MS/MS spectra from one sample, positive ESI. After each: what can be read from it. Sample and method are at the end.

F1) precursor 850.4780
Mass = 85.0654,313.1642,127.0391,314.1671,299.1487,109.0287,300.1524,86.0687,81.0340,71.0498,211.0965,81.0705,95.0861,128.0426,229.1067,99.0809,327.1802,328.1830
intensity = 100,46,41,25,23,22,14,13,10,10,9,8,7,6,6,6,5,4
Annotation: Likely formula C41H68O17 ([M+NH4]+, ion C41H72NO17+). Class: Saccharolipids. Confidence 0.91. Observed at 13.7 min.
Ranked candidates for C41H68O17 [M+NH4]+: CC(C)CC(=O)OCC1OC(OC2(COC(=O)CC(C)C)OC(OC(=O)CC(C)C)C(OC(=O)CC(C)C)C2OC(=O)CC(C)C)C(OC(=O)CC(C)C)C(O)C1O, p=0.08 | CC(C)CC(=O)OCC1(OC2OC(CO)C(OC(=O)CC(C)C)C(O)C2OC(=O)CC(C)C)OC(OC(=O)CC(C)C)C(OC(=O)CC(C)C)C1OC(=O)CC(C)C, p=0.04 | CC(C)CC(=O)OCC1(OC2OC(CO)C(O)C(OC(=O)CC(C)C)C2OC(=O)CC(C)C)OC(OC(=O)CC(C)C)C(OC(=O)CC(C)C)C1OC(=O)CC(C)C, p=0.03 | something else, p=0.85
Peaks: 71.0498 C4H7O+ | 81.0340 C5H5O+ | 81.0705 C6H9+ | 85.0654 C5H9O+ | 95.0861 C7H11+ | 99.0809 C6H11O+ | 109.0287 C6H5O2+ | 127.0391 C6H7O3+ | 211.0965 C11H15O4+ | 229.1067 C11H17O5+ | 299.1487 C15H23O6+ | 313.1642 C16H25O6+ | 314.1671 C23H22O+• | 327.1802 C17H27O6+

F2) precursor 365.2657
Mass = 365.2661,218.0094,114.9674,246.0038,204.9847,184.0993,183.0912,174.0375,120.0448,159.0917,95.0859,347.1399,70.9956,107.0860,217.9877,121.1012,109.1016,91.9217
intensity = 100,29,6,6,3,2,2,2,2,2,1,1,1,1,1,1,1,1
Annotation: No annotation. Observed at 13.7 min.

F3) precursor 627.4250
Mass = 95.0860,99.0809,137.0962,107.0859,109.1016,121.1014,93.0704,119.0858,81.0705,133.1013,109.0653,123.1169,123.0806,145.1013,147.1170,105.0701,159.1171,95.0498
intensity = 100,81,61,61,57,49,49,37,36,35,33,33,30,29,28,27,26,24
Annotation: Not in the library, but it fragments like carbenoxolone (CC1(C(=O)O)CCC2(C)CCC3(C)C(=CC(=O)C4C5(C)CCC(OC(=O)CCC(=O)O)C(C)(C)C5CCC43C)C2C1) offset by +56.0626 = +C4H8. Formula C38H58O7, [M+H]+. The link is tentative. Observed at 13.7 min.
Peaks: 81.0705 C6H9+ | 93.0704 C7H9+ | 95.0498 C6H7O+ | 95.0860 C7H11+ | 105.0701 C8H9+ | 107.0859 C8H11+ | 109.0653 C7H9O+ | 109.1016 C8H13+ | 119.0858 C9H11+ | 121.1014 C9H13+ | 123.0806 C8H11O+ | 123.1169 C9H15+ | 133.1013 C10H13+ | 145.1013 C11H13+ | 147.1170 C11H15+ | 159.1171 C12H15+

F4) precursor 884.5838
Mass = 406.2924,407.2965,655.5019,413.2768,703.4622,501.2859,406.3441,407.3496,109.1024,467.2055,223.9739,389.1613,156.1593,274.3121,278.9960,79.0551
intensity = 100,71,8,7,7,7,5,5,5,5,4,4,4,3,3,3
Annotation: Unassigned. Observed at 13.8 min.

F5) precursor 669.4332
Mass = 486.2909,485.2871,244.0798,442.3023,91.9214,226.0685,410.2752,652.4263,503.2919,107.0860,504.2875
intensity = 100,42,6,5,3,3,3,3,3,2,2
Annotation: No annotation. Observed at 13.8 min.

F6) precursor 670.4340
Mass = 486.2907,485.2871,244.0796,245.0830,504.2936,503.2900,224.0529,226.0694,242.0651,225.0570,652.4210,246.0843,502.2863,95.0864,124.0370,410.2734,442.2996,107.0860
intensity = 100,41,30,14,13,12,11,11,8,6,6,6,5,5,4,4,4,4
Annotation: Unassigned. Observed at 13.8 min.

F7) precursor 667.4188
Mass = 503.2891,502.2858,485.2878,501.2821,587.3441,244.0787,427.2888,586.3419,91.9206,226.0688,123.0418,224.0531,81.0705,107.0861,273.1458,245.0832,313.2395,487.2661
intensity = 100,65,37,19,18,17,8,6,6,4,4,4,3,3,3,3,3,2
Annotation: No confident match or formula. Observed at 14.0 min.

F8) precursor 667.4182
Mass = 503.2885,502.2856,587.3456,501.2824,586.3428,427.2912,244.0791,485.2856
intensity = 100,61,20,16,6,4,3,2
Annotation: No annotation. Observed at 14.0 min.

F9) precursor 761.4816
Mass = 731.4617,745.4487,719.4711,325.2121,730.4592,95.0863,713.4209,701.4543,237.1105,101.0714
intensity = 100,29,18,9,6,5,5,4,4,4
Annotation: No confident match or formula. Observed at 14.0 min.

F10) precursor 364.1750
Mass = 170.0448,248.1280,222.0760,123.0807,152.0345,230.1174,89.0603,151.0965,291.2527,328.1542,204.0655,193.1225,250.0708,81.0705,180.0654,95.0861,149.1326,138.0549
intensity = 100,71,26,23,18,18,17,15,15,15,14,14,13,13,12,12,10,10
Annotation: Likely formula C19H25NO6 ([M+H]+, ion C19H26NO6+). Confidence 0.92. Observed at 14.1 min.
Peaks: 81.0705 C6H9+ | 89.0603 C4H9O2+ | 95.0861 C7H11+ | 123.0807 C8H11O+ | 138.0549 C7H8NO2+ | 149.1326 C11H17+ | 151.0965 C6H15O4+ | 152.0345 C7H6NO3+ | 170.0448 C7H8NO4+ | 180.0654 C9H10NO3+ | 193.1225 C12H17O2+ | 204.0655 C11H10NO3+ | 222.0760 C11H12NO4+ | 230.1174 C14H16NO2+ | 248.1280 C14H18NO3+ | 250.0708 C12H12NO5+ | 328.1542 C19H22NO4+ (loss of 2 H2O)

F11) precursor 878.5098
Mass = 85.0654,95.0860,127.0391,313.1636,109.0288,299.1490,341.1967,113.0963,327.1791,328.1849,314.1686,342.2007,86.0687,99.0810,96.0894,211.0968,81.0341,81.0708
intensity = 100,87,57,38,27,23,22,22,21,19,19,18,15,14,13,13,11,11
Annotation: Likely formula C43H72O17 ([M+NH4]+, ion C43H76NO17+). Confidence 0.97. Observed at 14.1 min.
Peaks: 81.0341 C5H5O+ | 81.0708 C6H9+ | 85.0654 C5H9O+ | 95.0860 C7H11+ | 99.0810 C6H11O+ | 109.0288 C6H5O2+ | 113.0963 C7H13O+ | 127.0391 C6H7O3+ | 211.0968 C11H15O4+ | 299.1490 C15H23O6+ | 341.1967 C18H29O6+

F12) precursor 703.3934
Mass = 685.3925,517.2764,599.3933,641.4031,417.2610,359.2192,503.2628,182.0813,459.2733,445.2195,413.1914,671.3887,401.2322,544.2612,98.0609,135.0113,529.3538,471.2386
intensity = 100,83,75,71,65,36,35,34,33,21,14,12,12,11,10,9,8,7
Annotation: Unknown. Observed at 14.1 min.

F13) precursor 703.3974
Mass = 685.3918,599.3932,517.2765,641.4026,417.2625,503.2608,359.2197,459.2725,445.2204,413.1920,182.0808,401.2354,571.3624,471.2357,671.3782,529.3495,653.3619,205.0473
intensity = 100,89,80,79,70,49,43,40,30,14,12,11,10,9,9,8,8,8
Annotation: Not annotated. Observed at 14.1 min.

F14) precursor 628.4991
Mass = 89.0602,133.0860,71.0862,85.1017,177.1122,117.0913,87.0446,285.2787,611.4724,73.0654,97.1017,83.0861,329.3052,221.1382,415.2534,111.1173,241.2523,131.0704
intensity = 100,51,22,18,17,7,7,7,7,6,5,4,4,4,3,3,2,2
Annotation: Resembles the [M+NH4]+ spectrum of Polidocanol (CCCCCCCCCCCCOCCOCCOCCOCCOCCOCCOCCOCCOCCO, m/z 600.4681); the precursor differs by +C2H4. So [M+NH4]+ of C32H66O10. Most simply C2H4 more (chain two carbons longer, or two methyls), position undetermined. Observed at 14.3 min.
Peaks: 71.0862 C5H11+ | 73.0654 C4H9O+ | 83.0861 C6H11+ | 85.1017 C6H13+ | 87.0446 C4H7O2+ | 89.0602 C4H9O2+ | 97.1017 C7H13+ | 111.1173 C8H15+ | 117.0913 C6H13O2+ | 131.0704 C6H11O3+ | 133.0860 C6H13O3+ | 177.1122 C8H17O4+ | 221.1382 C10H21O5+ | 241.2523 C16H33O+ | 285.2787 C18H37O2+ | 329.3052 C20H41O3+ | 415.2534 C18H39O10+ | 611.4724 C32H67O10+ (loss of NH3)

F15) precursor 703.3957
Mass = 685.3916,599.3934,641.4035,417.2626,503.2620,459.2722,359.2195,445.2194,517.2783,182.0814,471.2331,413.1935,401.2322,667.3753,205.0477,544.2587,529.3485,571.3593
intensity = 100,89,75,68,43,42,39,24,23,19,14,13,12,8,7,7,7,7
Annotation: No annotation. Observed at 14.3 min.

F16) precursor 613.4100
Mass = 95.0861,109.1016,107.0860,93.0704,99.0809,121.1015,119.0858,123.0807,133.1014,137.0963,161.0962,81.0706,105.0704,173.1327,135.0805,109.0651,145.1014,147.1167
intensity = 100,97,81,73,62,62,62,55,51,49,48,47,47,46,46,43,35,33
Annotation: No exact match. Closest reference: carbenoxolone, CC1(C(=O)O)CCC2(C)CCC3(C)C(=CC(=O)C4C5(C)CCC(OC(=O)CCC(=O)O)C(C)(C)C5CCC43C)C2C1 ([M+H]+ 571.3629), shifted by +42.0470 (+C3H6). Formula C37H56O7, [M+H]+. The scaffold is a hypothesis. Observed at 14.5 min.
Peaks: 81.0706 C6H9+ | 93.0704 C7H9+ | 95.0861 C7H11+ | 105.0704 C8H9+ | 107.0860 C8H11+ | 109.0651 C7H9O+ | 109.1016 C8H13+ | 119.0858 C9H11+ | 121.1015 C9H13+ | 123.0807 C8H11O+ | 133.1014 C10H13+ | 135.0805 C9H11O+ | 137.0963 C9H13O+ | 145.1014 C11H13+ | 147.1167 C11H15+ | 161.0962 C11H13O+ | 173.1327 C13H17+

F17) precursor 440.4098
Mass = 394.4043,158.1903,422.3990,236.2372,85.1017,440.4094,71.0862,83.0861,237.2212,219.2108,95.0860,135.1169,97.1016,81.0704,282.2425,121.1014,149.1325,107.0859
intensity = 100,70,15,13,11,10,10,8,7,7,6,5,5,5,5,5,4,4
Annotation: Likely formula C27H53NO3 ([M+H]+, ion C27H54NO3+). Class: Fatty Acyls. Confidence 0.99. Observed at 14.5 min.
Peaks: 71.0862 C5H11+ | 81.0704 C6H9+ | 83.0861 C6H11+ | 85.1017 C6H13+ | 95.0860 C7H11+ | 97.1016 C7H13+ | 107.0859 C8H11+ | 121.1014 C9H13+ | 135.1169 C10H15+ | 149.1325 C11H17+ | 158.1903 C10H24N+ | 219.2108 C16H27+ | 236.2372 C16H30N+ | 237.2212 C16H29O+ | 282.2425 C17H32NO2+ | 394.4043 C26H52NO+ (loss of CH2O2) | 422.3990 C27H52NO2+ (loss of H2O) | 440.4094 precursor

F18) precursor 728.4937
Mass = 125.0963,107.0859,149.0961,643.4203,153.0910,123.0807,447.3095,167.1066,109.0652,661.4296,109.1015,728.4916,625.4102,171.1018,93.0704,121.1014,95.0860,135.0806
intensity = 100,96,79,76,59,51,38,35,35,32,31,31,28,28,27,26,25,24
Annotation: Likely formula C39H66O11 ([M+NH4]+, ion C39H70NO11+). Confidence 0.99. Observed at 14.5 min.
Ranked candidates for C39H66O11 [M+NH4]+: O-Demethylabierixin, CC(=CC(C)C(=O)O)CCC(O)CC1CC(O)C(C)C2(O1)OC(C)(C1CCC(C)(C3OC(C4OC(O)(CO)C(C)CC4C)CC3C)O1)CC2C, p=0.05 | C=CCOC(=O)C(C)C(OC)C(C)C1OC2(CCC(C)(C3CCC(CC)(C4OC(C5OC(O)(CO)C(C)CC5C)CC4C)O3)O2)CC(O)C1C, p=0.04 | CC1CC(C)C(O)(CO)OC1C1CC(C)C(C2(C)CCC(C3(C)CC(C)C4(OC(CC5CCC(C)C(C(C)C(=O)O)O5)CC(O)C4C)O3)O2)O1 (in silico), p=0.03 | something else, p=0.88
Peaks: 93.0704 C7H9+ | 95.0860 C7H11+ | 107.0859 C8H11+ | 109.0652 C7H9O+ | 109.1015 C8H13+ | 121.1014 C9H13+ | 123.0807 C8H11O+ | 125.0963 C8H13O+ | 135.0806 C9H11O+ | 149.0961 C10H13O+ | 153.0910 C9H13O2+ | 167.1066 C10H15O2+ | 171.1018 C9H15O3+ | 625.4102 C38H57O7+ | 643.4203 C38H59O8+ (loss of CH11NO3) | 728.4916 precursor

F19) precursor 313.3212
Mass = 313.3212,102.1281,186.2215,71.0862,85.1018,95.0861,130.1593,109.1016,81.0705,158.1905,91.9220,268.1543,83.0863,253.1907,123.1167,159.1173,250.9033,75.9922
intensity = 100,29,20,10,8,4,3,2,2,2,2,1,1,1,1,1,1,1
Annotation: Likely formula C19H40N2O ([M+H]+, ion C19H41N2O+). Class: Organic carbonic acids and derivatives. Confidence 0.99. Observed at 14.5 min.
Ranked candidates for C19H40N2O [M+H]+: 1-dodecyl-3-hexylurea, CCCCCCCCCCCCNC(=O)NCCCCCC, p=0.37 | something else, p=0.63
Peaks: 71.0862 C5H11+ | 81.0705 C6H9+ | 85.1018 C6H13+ | 95.0861 C7H11+ | 102.1281 C6H16N+ | 109.1016 C8H13+ | 130.1593 C8H20N+ | 158.1905 C10H24N+ | 186.2215 C12H28N+ | 313.3212 precursor

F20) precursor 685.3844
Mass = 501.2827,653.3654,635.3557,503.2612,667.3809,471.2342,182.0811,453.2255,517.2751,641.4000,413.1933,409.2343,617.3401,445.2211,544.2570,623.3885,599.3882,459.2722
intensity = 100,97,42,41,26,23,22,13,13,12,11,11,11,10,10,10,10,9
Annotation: Not annotated. Observed at 14.5 min.

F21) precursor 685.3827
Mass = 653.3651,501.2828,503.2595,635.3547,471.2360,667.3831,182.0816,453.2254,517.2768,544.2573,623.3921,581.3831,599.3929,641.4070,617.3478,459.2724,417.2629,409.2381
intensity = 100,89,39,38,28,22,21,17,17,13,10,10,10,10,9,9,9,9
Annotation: Unassigned. Observed at 14.6 min.

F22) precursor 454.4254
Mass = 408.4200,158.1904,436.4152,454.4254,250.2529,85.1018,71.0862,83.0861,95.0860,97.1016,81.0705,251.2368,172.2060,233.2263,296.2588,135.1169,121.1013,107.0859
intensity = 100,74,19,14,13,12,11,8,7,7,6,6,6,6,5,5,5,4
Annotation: Likely formula C28H55NO3 ([M+H]+, ion C28H56NO3+). Class: Fatty Acyls. Confidence 0.99. Observed at 14.6 min.
Peaks: 71.0862 C5H11+ | 81.0705 C6H9+ | 83.0861 C6H11+ | 85.1018 C6H13+ | 95.0860 C7H11+ | 97.1016 C7H13+ | 107.0859 C8H11+ | 121.1013 C9H13+ | 135.1169 C10H15+ | 158.1904 C10H24N+ | 172.2060 C11H26N+ | 233.2263 C17H29+ | 250.2529 C17H32N+ | 251.2368 C17H31O+ | 296.2588 C18H34NO2+ | 408.4200 C27H54NO+ (loss of CH2O2) | 436.4152 C28H54NO2+ (loss of H2O) | 454.4254 precursor

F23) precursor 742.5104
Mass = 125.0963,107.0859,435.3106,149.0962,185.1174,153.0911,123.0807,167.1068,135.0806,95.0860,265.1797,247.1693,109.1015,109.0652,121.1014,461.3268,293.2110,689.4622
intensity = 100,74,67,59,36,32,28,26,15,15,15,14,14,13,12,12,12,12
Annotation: [M+NH4]+ of C40H68O11: Nigericin, COC1CC(CC2CCC(C)C(C(C)C(=O)O)O2)OC2(OC(C)(C3CCC(C)(C4OC(C5OC(O)(CO)C(C)CC5C)CC4C)O3)CC2C)C1C, or an isomer much like it. Confidence 0.93. Observed at 14.6 min.
Ranked candidates for C40H68O11 [M+NH4]+: Nigericin, COC1CC(CC2CCC(C)C(C(C)C(=O)O)O2)OC2(OC(C)(C3CCC(C)(C4OC(C5OC(O)(CO)C(C)CC5C)CC4C)O3)CC2C)C1C, p=0.20 | Abierixin, COC1CC(CC(O)CCC(C)C=C(C)C(=O)O)OC2(OC(C)(C3CCC(C)(C4OC(C5OC(O)(CO)C(C)CC5C)CC4C)O3)CC2C)C1C, p=0.06 | COC(=O)C(C)C1OC(CC2CC(O)C(C)C3(O2)OC(C)(C2CCC(C)(C4OC(C5OC(O)(CO)C(C)CC5C)CC4C)O2)CC3C)CCC1C (in silico), p=0.04 | something else, p=0.70
Peaks: 95.0860 C7H11+ | 107.0859 C8H11+ | 109.0652 C7H9O+ | 109.1015 C8H13+ | 121.1014 C9H13+ | 123.0807 C8H11O+ | 125.0963 C8H13O+ | 135.0806 C9H11O+ | 149.0962 C10H13O+ | 153.0911 C9H13O2+ | 167.1068 C10H15O2+ | 185.1174 C10H17O3+ | 247.1693 C16H23O2+ | 265.1797 C16H25O3+ | 293.2110 C18H29O3+ | 435.3106 C26H43O5+ | 461.3268 C28H45O5+ | 689.4622 C40H65O9+ (loss of 2 H2O + NH3)

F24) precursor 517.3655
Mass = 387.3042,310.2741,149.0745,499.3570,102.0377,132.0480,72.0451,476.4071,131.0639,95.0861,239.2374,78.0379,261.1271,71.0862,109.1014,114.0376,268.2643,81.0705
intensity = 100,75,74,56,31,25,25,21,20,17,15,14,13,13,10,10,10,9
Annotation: Likely formula C27H52N2O5S ([M+H]+, ion C27H53N2O5S+). Class: Fatty Acyls. Confidence 0.97. Observed at 14.6 min.
Ranked candidates for C27H52N2O5S [M+H]+: CCCCCCCCCCCCCCCC(=O)SCCNC(=O)CCNC(=O)C(O)C(C)(C)CO (in silico), p=0.14 | CC(C)CCCCCCCCCCCCC(=O)SCCNC(=O)CCNC(=O)C(O)C(C)(C)CO (in silico), p=0.03 | something else, p=0.83
Peaks: 71.0862 C5H11+ | 72.0451 C3H6NO+ | 78.0379 C2H8NS+ | 81.0705 C6H9+ | 95.0861 C7H11+ | 102.0377 C4H8NS+ | 109.1014 C8H13+ | 114.0376 C5H8NS+ | 131.0639 C5H11N2S+ | 132.0480 C5H10NOS+ | 149.0745 C5H13N2OS+ | 239.2374 C16H31O+ | 268.2643 C17H34NO+ | 310.2741 C19H36NO2+ | 387.3042 C21H43N2O2S+ | 499.3570 C27H51N2O4S+ (loss of H2O)

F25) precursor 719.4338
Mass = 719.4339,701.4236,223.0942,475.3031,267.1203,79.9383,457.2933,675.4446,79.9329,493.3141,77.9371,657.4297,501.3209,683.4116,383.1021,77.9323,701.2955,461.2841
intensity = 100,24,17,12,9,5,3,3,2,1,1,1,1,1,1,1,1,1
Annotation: Likely formula C38H64O11 ([M+Na]+, ion C38H64NaO11+). Confidence 0.97. Observed at 14.7 min.
Peaks: 223.0942 C10H16NaO4+ | 267.1203 C12H20NaO5+ | 457.2933 C26H42NaO5+ | 475.3031 C26H44NaO6+ | 493.3141 C26H46NaO7+ | 675.4446 C37H64NaO9+ (loss of CO2) | 701.4236 C38H62NaO10+ (loss of H2O) | 719.4339 precursor

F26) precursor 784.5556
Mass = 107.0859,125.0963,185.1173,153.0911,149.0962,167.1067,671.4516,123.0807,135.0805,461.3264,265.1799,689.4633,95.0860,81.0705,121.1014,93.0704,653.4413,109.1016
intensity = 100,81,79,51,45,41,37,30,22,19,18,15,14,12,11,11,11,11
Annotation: Likely formula C43H74O11 ([M+NH4]+, ion C43H78NO11+). Confidence 0.94. Observed at 14.7 min.
Peaks: 81.0705 C6H9+ | 93.0704 C7H9+ | 95.0860 C7H11+ | 107.0859 C8H11+ | 109.1016 C8H13+ | 121.1014 C9H13+ | 123.0807 C8H11O+ | 125.0963 C8H13O+ | 135.0805 C9H11O+ | 149.0962 C10H13O+ | 153.0911 C9H13O2+ | 167.1067 C10H15O2+ | 185.1173 C10H17O3+ | 265.1799 C16H25O3+ | 461.3264 C28H45O5+ | 653.4413 C40H61O7+ | 671.4516 C40H63O8+ | 689.4633 C40H65O9+ (loss of C3H13NO2)

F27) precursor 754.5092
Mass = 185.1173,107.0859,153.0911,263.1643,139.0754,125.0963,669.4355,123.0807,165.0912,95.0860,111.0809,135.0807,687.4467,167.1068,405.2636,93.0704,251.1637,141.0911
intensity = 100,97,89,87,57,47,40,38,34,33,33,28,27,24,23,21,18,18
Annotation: Likely formula C41H68O11 ([M+NH4]+, ion C41H72NO11+). Confidence 0.97. Observed at 14.8 min.
Peaks: 93.0704 C7H9+ | 95.0860 C7H11+ | 107.0859 C8H11+ | 111.0809 C7H11O+ | 123.0807 C8H11O+ | 125.0963 C8H13O+ | 135.0807 C9H11O+ | 139.0754 C8H11O2+ | 141.0911 C8H13O2+ | 153.0911 C9H13O2+ | 165.0912 C10H13O2+ | 167.1068 C10H15O2+ | 185.1173 C10H17O3+ | 251.1637 C15H23O3+ | 263.1643 C16H23O3+ | 405.2636 C24H37O5+ | 669.4355 C40H61O8+ (loss of CH11NO3) | 687.4467 C40H63O9+ (loss of CH9NO2)

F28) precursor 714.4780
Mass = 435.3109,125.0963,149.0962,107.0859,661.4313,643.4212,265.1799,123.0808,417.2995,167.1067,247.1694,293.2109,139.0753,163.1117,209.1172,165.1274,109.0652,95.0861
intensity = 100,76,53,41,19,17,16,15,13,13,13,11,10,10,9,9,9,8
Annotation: Likely formula C38H64O11 ([M+NH4]+, ion C38H68NO11+). Confidence 1.00. Observed at 14.8 min.
Peaks: 95.0861 C7H11+ | 107.0859 C8H11+ | 109.0652 C7H9O+ | 123.0808 C8H11O+ | 125.0963 C8H13O+ | 139.0753 C8H11O2+ | 149.0962 C10H13O+ | 163.1117 C11H15O+ | 165.1274 C11H17O+ | 167.1067 C10H15O2+ | 209.1172 C12H17O3+ | 247.1694 C16H23O2+ | 265.1799 C16H25O3+ | 293.2109 C18H29O3+ | 417.2995 C26H41O4+ | 435.3109 C26H43O5+ | 643.4212 C38H59O8+ (loss of H9NO3) | 661.4313 C38H61O9+ (loss of 2 H2O + NH3)

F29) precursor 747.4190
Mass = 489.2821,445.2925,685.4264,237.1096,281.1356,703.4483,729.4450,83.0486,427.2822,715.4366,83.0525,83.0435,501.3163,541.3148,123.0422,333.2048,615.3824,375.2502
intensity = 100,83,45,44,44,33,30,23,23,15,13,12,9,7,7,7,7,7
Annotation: Unassigned. Observed at 14.9 min.

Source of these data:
Species: Streptomyces scabiei
Acquired on: Q Exactive
Study design: Streptomyces scabiei 87.22 was grown on three media (modified MYM, YMS and OBA) and extracted with ethyl acetate. Medium-only controls were run alongside cultures to separate strain metabolites from medium background.
Genotype: wild type
Medium: modified YMS agar
Extract: ethyl acetate
Strain: 87.22
Title: Streptomyces scabiei 87.22 MYMm/YMSm/OBA positive and negative ionization mode
Tags: plant pathogen Streptomyces scabiei
Accession: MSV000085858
